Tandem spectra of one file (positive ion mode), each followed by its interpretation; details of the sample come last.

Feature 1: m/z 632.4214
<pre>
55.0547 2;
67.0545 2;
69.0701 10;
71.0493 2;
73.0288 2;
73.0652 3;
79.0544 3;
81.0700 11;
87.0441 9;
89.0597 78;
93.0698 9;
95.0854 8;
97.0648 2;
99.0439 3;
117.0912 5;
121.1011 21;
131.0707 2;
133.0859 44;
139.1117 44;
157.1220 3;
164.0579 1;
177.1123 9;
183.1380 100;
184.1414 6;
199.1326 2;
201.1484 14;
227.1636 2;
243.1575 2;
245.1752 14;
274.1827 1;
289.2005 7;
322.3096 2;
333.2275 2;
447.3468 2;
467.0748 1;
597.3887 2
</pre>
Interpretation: Ion C29H62NO13+, likely [M+NH4]+ of C29H58O13; structure open. Retention 4.3 min.
Peaks:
- 69.0701 C5H9+
- 81.0700 C6H9+
- 87.0441 C4H7O2+
- 89.0597 C4H9O2+
- 93.0698 C7H9+
- 95.0854 C7H11+
- 117.0912 C6H13O2+
- 121.1011 C9H13+
- 133.0859 C6H13O3+
- 139.1117 C9H15O+
- 177.1123 C8H17O4+
- 183.1380 C11H19O2+
- 201.1484 C11H21O3+
- 245.1752 C13H25O4+
- 289.2005 C15H29O5+

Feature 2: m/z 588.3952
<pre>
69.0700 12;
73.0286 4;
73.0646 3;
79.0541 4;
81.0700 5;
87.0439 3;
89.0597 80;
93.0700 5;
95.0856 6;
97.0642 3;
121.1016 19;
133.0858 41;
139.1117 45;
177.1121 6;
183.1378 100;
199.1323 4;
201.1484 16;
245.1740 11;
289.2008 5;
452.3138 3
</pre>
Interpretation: Ion C27H58NO12+, likely [M+NH4]+ of C27H54O12; structure open. Retention 4.3 min.
Peaks:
- 69.0700 C5H9+
- 81.0700 C6H9+
- 89.0597 C4H9O2+
- 93.0700 C7H9+
- 95.0856 C7H11+
- 121.1016 C9H13+
- 133.0858 C6H13O3+
- 139.1117 C9H15O+
- 177.1121 C8H17O4+
- 183.1378 C11H19O2+
- 201.1484 C11H21O3+
- 245.1740 C13H25O4+
- 289.2008 C15H29O5+

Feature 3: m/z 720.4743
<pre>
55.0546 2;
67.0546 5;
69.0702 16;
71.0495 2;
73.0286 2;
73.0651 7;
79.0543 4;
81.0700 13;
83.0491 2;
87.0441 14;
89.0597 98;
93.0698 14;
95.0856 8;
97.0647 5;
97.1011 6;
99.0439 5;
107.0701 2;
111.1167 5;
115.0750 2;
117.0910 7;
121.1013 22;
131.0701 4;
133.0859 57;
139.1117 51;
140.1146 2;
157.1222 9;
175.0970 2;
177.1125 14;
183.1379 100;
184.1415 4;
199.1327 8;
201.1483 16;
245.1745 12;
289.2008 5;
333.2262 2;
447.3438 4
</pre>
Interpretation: Ion C33H70NO15+, likely [M+NH4]+ of C33H66O15; structure open. Retention 4.4 min.
Peaks:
- 67.0546 C5H7+
- 69.0702 C5H9+
- 73.0651 C4H9O+
- 79.0543 C6H7+
- 81.0700 C6H9+
- 87.0441 C4H7O2+
- 89.0597 C4H9O2+
- 93.0698 C7H9+
- 95.0856 C7H11+
- 97.0647 C6H9O+
- 97.1011 C7H13+
- 99.0439 C5H7O2+
- 111.1167 C8H15+
- 117.0910 C6H13O2+
- 121.1013 C9H13+
- 131.0701 C6H11O3+
- 133.0859 C6H13O3+
- 139.1117 C9H15O+
- 157.1222 C9H17O2+
- 177.1125 C8H17O4+
- 183.1379 C11H19O2+
- 199.1327 C11H19O3+
- 201.1483 C11H21O3+
- 245.1745 C13H25O4+
- 289.2008 C15H29O5+

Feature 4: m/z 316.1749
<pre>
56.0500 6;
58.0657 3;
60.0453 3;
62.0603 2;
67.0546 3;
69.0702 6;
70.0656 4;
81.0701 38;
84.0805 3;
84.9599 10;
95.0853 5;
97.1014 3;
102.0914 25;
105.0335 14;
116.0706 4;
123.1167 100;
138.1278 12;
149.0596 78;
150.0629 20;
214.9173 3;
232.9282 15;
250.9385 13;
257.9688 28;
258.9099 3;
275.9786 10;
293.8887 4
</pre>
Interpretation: The ion is C15H26NO6+. Retention 4.4 min.
Peaks:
- 69.0702 C5H9+
- 81.0701 C6H9+
- 95.0853 C7H11+
- 105.0335 C7H5O+
- 123.1167 C9H15+
- 149.0596 C9H9O2+

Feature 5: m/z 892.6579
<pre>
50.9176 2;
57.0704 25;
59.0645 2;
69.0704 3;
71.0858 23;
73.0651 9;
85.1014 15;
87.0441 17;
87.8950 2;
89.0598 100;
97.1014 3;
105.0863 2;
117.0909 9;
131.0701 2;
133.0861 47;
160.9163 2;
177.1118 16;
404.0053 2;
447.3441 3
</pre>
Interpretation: Ion C44H94NO16+, likely [M+NH4]+ of C44H90O16; structure open. Likely class: Organooxygen compounds. Retention 7.5 min.
Ranked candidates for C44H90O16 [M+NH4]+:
- CCCCCCCCCCCCCCOCCOCCOCCOCCOCCOCCOCCOCCOCCOCCOCCOCCOCCOCCOCCO 0.30
- something else 0.70
Peaks:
- 57.0704 C4H9+
- 71.0858 C5H11+
- 73.0651 C4H9O+
- 85.1014 C6H13+
- 87.0441 C4H7O2+
- 89.0598 C4H9O2+
- 117.0909 C6H13O2+
- 133.0861 C6H13O3+
- 177.1118 C8H17O4+

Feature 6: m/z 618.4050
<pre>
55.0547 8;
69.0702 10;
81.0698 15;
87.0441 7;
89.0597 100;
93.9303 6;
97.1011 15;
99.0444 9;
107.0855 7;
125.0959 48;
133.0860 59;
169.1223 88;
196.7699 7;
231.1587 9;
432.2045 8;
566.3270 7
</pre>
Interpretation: Ion C28H60NO13+, likely [M+NH4]+ of C28H56O13; structure open. Retention 4.0 min.
Peaks:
- 55.0547 C4H7+
- 69.0702 C5H9+
- 81.0698 C6H9+
- 87.0441 C4H7O2+
- 89.0597 C4H9O2+
- 97.1011 C7H13+
- 99.0444 C5H7O2+
- 107.0855 C8H11+
- 125.0959 C8H13O+
- 133.0860 C6H13O3+
- 169.1223 C10H17O2+
- 231.1587 C12H23O4+

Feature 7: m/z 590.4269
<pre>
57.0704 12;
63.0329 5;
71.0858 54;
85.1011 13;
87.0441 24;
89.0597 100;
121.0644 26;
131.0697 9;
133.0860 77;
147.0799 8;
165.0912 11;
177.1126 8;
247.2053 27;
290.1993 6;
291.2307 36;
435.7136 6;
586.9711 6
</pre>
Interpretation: Ion C31H60NO9+, likely [M+NH4]+ of C31H56O9; structure open. Likely class: Phenol ethers. Retention 6.7 min.
Ranked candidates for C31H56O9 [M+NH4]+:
- CCCCCCCCCc1ccc(OCCOCCOCCOCCOCCOCCOCCOCCO)cc1 0.42
- CCCCCCC(C)(C)c1ccc(OCCOCCOCCOCCOCCOCCOCCOCCO)cc1 0.07
- CCC(C)CCC(CC)c1ccc(OCCOCCOCCOCCOCCOCCOCCOCCO)cc1 0.03
- something else 0.48
Peaks:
- 57.0704 C4H9+
- 71.0858 C5H11+
- 85.1011 C6H13+
- 87.0441 C4H7O2+
- 121.0644 C8H9O+
- 131.0697 C6H11O3+
- 147.0799 C10H11O+
- 165.0912 C10H13O2+
- 247.2053 C17H27O+
- 291.2307 C19H31O2+

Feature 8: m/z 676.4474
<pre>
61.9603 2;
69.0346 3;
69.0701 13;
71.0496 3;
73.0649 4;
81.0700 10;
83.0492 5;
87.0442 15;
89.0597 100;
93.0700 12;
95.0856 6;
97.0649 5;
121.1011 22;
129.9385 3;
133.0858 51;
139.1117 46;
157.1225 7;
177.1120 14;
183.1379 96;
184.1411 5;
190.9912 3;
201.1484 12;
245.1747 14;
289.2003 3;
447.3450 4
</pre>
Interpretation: Ion C31H66NO14+, likely [M+NH4]+ of C31H62O14; structure open. Retention 4.3 min.
Peaks:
- 69.0701 C5H9+
- 73.0649 C4H9O+
- 81.0700 C6H9+
- 83.0492 C5H7O+
- 87.0442 C4H7O2+
- 89.0597 C4H9O2+
- 93.0700 C7H9+
- 95.0856 C7H11+
- 97.0649 C6H9O+
- 121.1011 C9H13+
- 133.0858 C6H13O3+
- 139.1117 C9H15O+
- 157.1225 C9H17O2+
- 177.1120 C8H17O4+
- 183.1379 C11H19O2+
- 201.1484 C11H21O3+
- 245.1747 C13H25O4+

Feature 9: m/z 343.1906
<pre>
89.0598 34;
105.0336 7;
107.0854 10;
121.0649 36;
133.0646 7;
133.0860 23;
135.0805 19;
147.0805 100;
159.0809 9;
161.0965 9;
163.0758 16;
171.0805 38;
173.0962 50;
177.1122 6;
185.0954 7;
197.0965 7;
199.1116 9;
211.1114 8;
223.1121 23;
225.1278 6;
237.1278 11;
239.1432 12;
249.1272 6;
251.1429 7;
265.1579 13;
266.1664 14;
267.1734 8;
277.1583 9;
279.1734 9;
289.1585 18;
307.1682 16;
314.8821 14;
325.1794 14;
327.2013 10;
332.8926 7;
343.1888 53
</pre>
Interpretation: The ion is C21H27O4+. Likely class: Steroids and steroid derivatives. Retention 3.8 min.
Ranked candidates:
- prednisolone, CC12C=CC(=O)C=C1CCC1C2C(O)CC2(C)C1CCC2(O)C(=O)CO as [M+H-H2O]+ 0.14
- CC12C=CC(=O)CC1=CCC1C2=CCC2(C)C1CCC2(O)C(=O)CO as [M+H]+ 0.11
- CC12C=CC(=O)C=C1CCC1C2C(O)CC2(C)C(C(=O)CO)=CCC12 as [M+H]+ 0.07
- CC12C=CC(=O)C=C1CCC1C2C(O)CC2(C)C1CCC21OCC1=O as [M+H]+ 0.03
- something else 0.65
Peaks:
- 105.0336 C7H5O+
- 107.0854 C8H11+
- 121.0649 C8H9O+
- 133.0646 C9H9O+
- 135.0805 C9H11O+
- 147.0805 C10H11O+
- 159.0809 C11H11O+
- 161.0965 C11H13O+
- 163.0758 C10H11O2+
- 171.0805 C12H11O+
- 173.0962 C12H13O+
- 185.0954 C13H13O+
- 197.0965 C14H13O+
- 199.1116 C14H15O+
- 211.1114 C15H15O+
- 223.1121 C16H15O+
- 225.1278 C16H17O+
- 237.1278 C17H17O+
- 239.1432 C17H19O+
- 249.1272 C18H17O+ (loss of C3H10O3)
- 251.1429 C18H19O+ (loss of C3H8O3)
- 265.1579 C19H21O+ (loss of C2H6O3)
- 266.1664 C19H22O+•
- 267.1734 C19H23O+ (loss of C2H4O3)
- 277.1583 C20H21O+ (loss of CH6O3)
- 279.1734 C20H23O+ (loss of CH2O2 + H2O)
- 289.1585 C21H21O+ (loss of 3 H2O)
- 307.1682 C21H23O2+ (loss of 2 H2O)
- 325.1794 C21H25O3+ (loss of H2O)
- 343.1888 C21H27O4+ (precursor)

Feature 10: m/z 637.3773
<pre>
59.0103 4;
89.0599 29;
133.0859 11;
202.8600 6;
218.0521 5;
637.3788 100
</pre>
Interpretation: Ion C29H58NaO13+, likely [M+Na]+ of C29H58O13; structure open. Another ion of the same compound would help confirm this. Retention 4.3 min.
Peaks:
- 89.0599 C4H9O2+
- 133.0859 C6H13O3+
- 637.3788 C29H58NaO13+ (precursor)

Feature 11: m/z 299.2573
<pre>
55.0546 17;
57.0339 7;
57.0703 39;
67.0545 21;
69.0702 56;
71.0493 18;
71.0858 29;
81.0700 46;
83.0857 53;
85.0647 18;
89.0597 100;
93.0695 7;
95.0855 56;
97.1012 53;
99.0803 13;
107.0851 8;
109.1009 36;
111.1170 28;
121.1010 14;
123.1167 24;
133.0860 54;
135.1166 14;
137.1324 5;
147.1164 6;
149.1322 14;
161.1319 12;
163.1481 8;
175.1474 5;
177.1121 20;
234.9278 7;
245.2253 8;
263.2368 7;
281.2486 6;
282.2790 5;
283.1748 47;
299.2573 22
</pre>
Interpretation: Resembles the [M+H]+ spectrum of FOH 18:2 (m/z 267.2682); the precursor differs by +O2. So [M+H]+ of C18H34O3. The formula is firmer than the structure. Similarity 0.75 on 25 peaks. Retention 6.9 min.
Peaks:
- 55.0546 C4H7+
- 57.0703 C4H9+
- 67.0545 C5H7+
- 69.0702 C5H9+
- 71.0493 C4H7O+
- 71.0858 C5H11+
- 81.0700 C6H9+
- 83.0857 C6H11+
- 85.0647 C5H9O+
- 93.0695 C7H9+
- 95.0855 C7H11+
- 97.1012 C7H13+
- 107.0851 C8H11+
- 109.1009 C8H13+
- 111.1170 C8H15+
- 121.1010 C9H13+
- 123.1167 C9H15+
- 135.1166 C10H15+
- 137.1324 C10H17+
- 149.1322 C11H17+
- 281.2486 C18H33O2+ (loss of H2O)
- 299.2573 C18H35O3+ (precursor)

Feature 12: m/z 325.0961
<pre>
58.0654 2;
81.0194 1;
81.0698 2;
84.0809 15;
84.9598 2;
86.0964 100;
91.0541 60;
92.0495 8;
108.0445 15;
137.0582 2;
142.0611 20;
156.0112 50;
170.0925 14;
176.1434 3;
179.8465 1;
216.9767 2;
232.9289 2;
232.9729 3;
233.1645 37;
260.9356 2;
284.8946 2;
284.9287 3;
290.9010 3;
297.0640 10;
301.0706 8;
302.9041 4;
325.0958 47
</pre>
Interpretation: Ion C13H17N4O4S+, likely [M+H]+ of C13H16N4O4S; structure open. Likely class: Benzene and substituted derivatives. Retention 4.0 min.
Peaks:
- 84.0809 C5H10N+
- 86.0964 C5H12N+
- 91.0541 C7H7+
- 92.0495 C6H6N+
- 108.0445 C6H6NO+
- 142.0611 C5H8N3O2+
- 156.0112 C6H6NO2S+
- 170.0925 C7H12N3O2+
- 297.0640 C11H13N4O4S+ (loss of C2H4)
- 325.0958 C13H17N4O4S+ (precursor)

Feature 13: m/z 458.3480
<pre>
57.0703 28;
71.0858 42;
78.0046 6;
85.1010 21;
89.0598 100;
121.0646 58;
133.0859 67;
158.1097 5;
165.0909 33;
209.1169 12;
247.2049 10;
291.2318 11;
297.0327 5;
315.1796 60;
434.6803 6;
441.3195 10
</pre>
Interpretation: The ion is C25H48NO6+. Likely class: Benzene and substituted derivatives. Retention 6.8 min.
Peaks:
- 57.0703 C4H9+
- 71.0858 C5H11+
- 85.1010 C6H13+
- 121.0646 C8H9O+
- 165.0909 C10H13O2+
- 209.1169 C12H17O3+
- 247.2049 C17H27O+
- 315.1796 C16H27O6+
- 441.3195 C25H45O6+ (loss of NH3)

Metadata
Mass spectrometer: Q Exactive
Study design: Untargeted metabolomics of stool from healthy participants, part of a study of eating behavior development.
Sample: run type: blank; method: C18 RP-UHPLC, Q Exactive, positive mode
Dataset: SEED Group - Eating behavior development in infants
